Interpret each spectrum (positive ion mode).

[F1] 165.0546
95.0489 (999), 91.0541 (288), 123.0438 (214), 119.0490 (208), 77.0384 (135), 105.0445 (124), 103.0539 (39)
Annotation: Ion formula C9H9O3+; adduct and structure open. Confidence 1.00.
Peak assignments: 123.0438: C7H7O2+; 119.0490: C8H7O+; 95.0489: C6H7O+; 91.0541: C7H7+; 77.0384: C6H5+

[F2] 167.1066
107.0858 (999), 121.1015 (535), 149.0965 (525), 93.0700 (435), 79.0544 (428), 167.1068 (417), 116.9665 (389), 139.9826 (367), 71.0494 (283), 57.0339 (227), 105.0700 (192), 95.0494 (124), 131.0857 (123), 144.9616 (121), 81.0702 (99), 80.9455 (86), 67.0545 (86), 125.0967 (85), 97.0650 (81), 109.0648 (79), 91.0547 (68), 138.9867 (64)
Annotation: Ion formula C10H15O2+; adduct and structure open. Confidence 1.00.
Peak assignments: 167.1068: C10H15O2+ precursor; 149.0965: C10H13O+; 131.0857: C10H11+; 125.0967: C8H13O+; 121.1015: C9H13+; 109.0648: C7H9O+; 107.0858: C8H11+; 105.0700: C8H9+; 97.0650: C6H9O+; 95.0494: C6H7O+; 93.0700: C7H9+; 91.0547: C7H7+; 81.0702: C6H9+; 79.0544: C6H7+; 71.0494: C4H7O+; 67.0545: C5H7+; 57.0339: C3H5O+

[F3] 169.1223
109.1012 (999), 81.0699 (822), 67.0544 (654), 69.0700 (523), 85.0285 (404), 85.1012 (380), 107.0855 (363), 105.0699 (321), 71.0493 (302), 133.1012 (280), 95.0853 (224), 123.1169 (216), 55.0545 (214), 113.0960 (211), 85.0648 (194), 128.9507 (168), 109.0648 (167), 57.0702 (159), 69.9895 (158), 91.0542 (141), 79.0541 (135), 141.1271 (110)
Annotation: Ion formula C10H17O2+; adduct and structure open. Confidence 1.00.
Peak assignments: 141.1271: C9H17O+; 133.1012: C10H13+; 123.1169: C9H15+; 113.0960: C7H13O+; 109.1012: C8H13+; 109.0648: C7H9O+; 107.0855: C8H11+; 105.0699: C8H9+; 95.0853: C7H11+; 91.0542: C7H7+; 85.1012: C6H13+; 85.0648: C5H9O+; 85.0285: C4H5O2+; 81.0699: C6H9+; 79.0541: C6H7+; 71.0493: C4H7O+; 69.0700: C5H9+; 67.0544: C5H7+; 57.0702: C4H9+; 55.0545: C4H7+

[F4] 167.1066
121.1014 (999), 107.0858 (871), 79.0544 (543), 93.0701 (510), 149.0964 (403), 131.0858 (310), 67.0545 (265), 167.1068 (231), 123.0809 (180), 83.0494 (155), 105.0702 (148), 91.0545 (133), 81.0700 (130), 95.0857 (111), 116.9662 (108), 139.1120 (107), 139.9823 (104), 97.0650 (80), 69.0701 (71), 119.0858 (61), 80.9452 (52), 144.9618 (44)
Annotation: Ion formula C10H15O2+; adduct and structure open. Confidence 1.00.
Peak assignments: 167.1068: C10H15O2+ precursor; 149.0964: C10H13O+; 139.1120: C9H15O+; 131.0858: C10H11+; 123.0809: C8H11O+; 121.1014: C9H13+; 119.0858: C9H11+; 107.0858: C8H11+; 105.0702: C8H9+; 97.0650: C6H9O+; 95.0857: C7H11+; 93.0701: C7H9+; 91.0545: C7H7+; 83.0494: C5H7O+; 81.0700: C6H9+; 79.0544: C6H7+; 69.0701: C5H9+; 67.0545: C5H7+

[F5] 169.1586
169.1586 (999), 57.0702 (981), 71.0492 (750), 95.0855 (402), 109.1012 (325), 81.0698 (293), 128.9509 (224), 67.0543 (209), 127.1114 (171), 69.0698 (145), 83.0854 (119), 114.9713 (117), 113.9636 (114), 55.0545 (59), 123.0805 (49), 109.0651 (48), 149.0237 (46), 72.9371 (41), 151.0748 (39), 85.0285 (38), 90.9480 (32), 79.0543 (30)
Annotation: Ion formula C11H21O+; adduct and structure open. Confidence 1.00.
Peak assignments: 169.1586: C11H21O+ precursor; 127.1114: C8H15O+; 109.1012: C8H13+; 95.0855: C7H11+; 83.0854: C6H11+; 81.0698: C6H9+; 71.0492: C4H7O+; 69.0698: C5H9+; 67.0543: C5H7+; 57.0702: C4H9+; 55.0545: C4H7+

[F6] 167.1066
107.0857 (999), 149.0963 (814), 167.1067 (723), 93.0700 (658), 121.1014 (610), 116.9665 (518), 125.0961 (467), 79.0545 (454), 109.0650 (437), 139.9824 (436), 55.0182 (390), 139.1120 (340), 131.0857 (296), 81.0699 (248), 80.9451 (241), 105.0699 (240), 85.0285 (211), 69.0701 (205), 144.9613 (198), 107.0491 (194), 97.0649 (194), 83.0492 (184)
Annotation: Ion formula C10H15O2+; adduct and structure open. Confidence 1.00.
Peak assignments: 167.1067: C10H15O2+ precursor; 149.0963: C10H13O+; 139.1120: C9H15O+; 131.0857: C10H11+; 125.0961: C8H13O+; 121.1014: C9H13+; 109.0650: C7H9O+; 107.0857: C8H11+; 107.0491: C7H7O+; 105.0699: C8H9+; 97.0649: C6H9O+; 93.0700: C7H9+; 85.0285: C4H5O2+; 83.0492: C5H7O+; 81.0699: C6H9+; 79.0545: C6H7+; 69.0701: C5H9+; 55.0182: C3H3O+

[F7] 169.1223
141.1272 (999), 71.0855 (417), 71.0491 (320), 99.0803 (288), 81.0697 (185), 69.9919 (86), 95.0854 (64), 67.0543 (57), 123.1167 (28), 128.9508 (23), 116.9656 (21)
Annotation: Ion formula C10H17O2+; adduct and structure open. Confidence 1.00.
Peak assignments: 141.1272: C9H17O+; 99.0803: C6H11O+; 95.0854: C7H11+; 81.0697: C6H9+; 71.0855: C5H11+; 71.0491: C4H7O+; 67.0543: C5H7+

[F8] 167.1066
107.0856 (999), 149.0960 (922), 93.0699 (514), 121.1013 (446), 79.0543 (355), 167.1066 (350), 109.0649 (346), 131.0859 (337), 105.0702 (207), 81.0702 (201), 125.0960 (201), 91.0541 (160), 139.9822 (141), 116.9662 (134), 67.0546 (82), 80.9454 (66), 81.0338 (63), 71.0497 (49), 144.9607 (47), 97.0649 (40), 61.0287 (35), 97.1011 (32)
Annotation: Ion formula C10H15O2+; adduct and structure open. Confidence 1.00.
Peak assignments: 167.1066: C10H15O2+ precursor; 149.0960: C10H13O+; 131.0859: C10H11+; 125.0960: C8H13O+; 121.1013: C9H13+; 109.0649: C7H9O+; 107.0856: C8H11+; 105.0702: C8H9+; 93.0699: C7H9+; 91.0541: C7H7+; 81.0702: C6H9+; 81.0338: C5H5O+; 79.0543: C6H7+; 71.0497: C4H7O+; 67.0546: C5H7+

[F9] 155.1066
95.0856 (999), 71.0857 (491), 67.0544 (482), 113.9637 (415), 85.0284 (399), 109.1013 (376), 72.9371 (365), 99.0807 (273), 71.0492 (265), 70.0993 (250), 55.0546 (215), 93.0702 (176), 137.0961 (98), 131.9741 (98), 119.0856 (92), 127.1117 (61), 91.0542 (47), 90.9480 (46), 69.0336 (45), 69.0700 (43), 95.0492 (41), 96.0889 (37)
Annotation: Ion formula C9H15O2+; adduct and structure open. Confidence 1.00.
Structure candidates, most likely first: 5-pentyl-3H-furan-2-one, CCCCCC1=CCC(=O)O1 as [M+H]+: 0.10; 4-oxononanoic acid, CCCCCC(=O)CCC(=O)O as [M+H-H2O]+: 0.06; other: 0.84
Peak assignments: 137.0961: C9H13O+; 127.1117: C8H15O+; 119.0856: C9H11+; 109.1013: C8H13+; 99.0807: C6H11O+; 95.0856: C7H11+; 95.0492: C6H7O+; 93.0702: C7H9+; 91.0542: C7H7+; 85.0284: C4H5O2+; 71.0857: C5H11+; 71.0492: C4H7O+; 69.0700: C5H9+; 69.0336: C4H5O+; 67.0544: C5H7+; 55.0546: C4H7+

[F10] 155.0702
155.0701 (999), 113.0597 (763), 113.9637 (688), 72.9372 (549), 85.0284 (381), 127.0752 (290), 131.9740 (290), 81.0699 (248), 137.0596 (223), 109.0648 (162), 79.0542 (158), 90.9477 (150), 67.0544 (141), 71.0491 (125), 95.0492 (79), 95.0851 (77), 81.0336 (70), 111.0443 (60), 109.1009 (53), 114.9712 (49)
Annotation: Ion formula C8H11O3+; adduct and structure open. Confidence 1.00.
Peak assignments: 155.0701: C8H11O3+ precursor; 137.0596: C8H9O2+; 127.0752: C7H11O2+; 113.0597: C6H9O2+; 111.0443: C6H7O2+; 109.0648: C7H9O+; 95.0492: C6H7O+; 85.0284: C4H5O2+; 81.0699: C6H9+; 81.0336: C5H5O+; 79.0542: C6H7+; 71.0491: C4H7O+; 67.0544: C5H7+

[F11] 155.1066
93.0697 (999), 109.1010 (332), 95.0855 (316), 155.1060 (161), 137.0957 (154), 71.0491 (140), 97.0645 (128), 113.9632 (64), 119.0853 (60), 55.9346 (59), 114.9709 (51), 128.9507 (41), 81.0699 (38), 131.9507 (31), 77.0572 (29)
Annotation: C9H15O2+; most likely C9H14O2 as [M+H]+. No structure assigned. Confidence 0.71.
Peak assignments: 155.1060: C9H15O2+ precursor; 137.0957: C9H13O+; 119.0853: C9H11+; 109.1010: C8H13+; 97.0645: C6H9O+; 95.0855: C7H11+; 93.0697: C7H9+; 71.0491: C4H7O+

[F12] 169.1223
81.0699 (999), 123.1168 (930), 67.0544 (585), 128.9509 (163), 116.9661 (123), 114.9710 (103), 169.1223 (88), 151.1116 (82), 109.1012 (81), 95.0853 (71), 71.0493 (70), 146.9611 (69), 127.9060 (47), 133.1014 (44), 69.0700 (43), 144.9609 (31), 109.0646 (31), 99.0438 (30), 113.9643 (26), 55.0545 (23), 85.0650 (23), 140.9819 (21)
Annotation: Ion formula C10H17O2+; adduct and structure open. Confidence 1.00.
Peak assignments: 169.1223: C10H17O2+ precursor; 151.1116: C10H15O+; 133.1014: C10H13+; 123.1168: C9H15+; 109.1012: C8H13+; 95.0853: C7H11+; 81.0699: C6H9+; 71.0493: C4H7O+; 69.0700: C5H9+; 67.0544: C5H7+
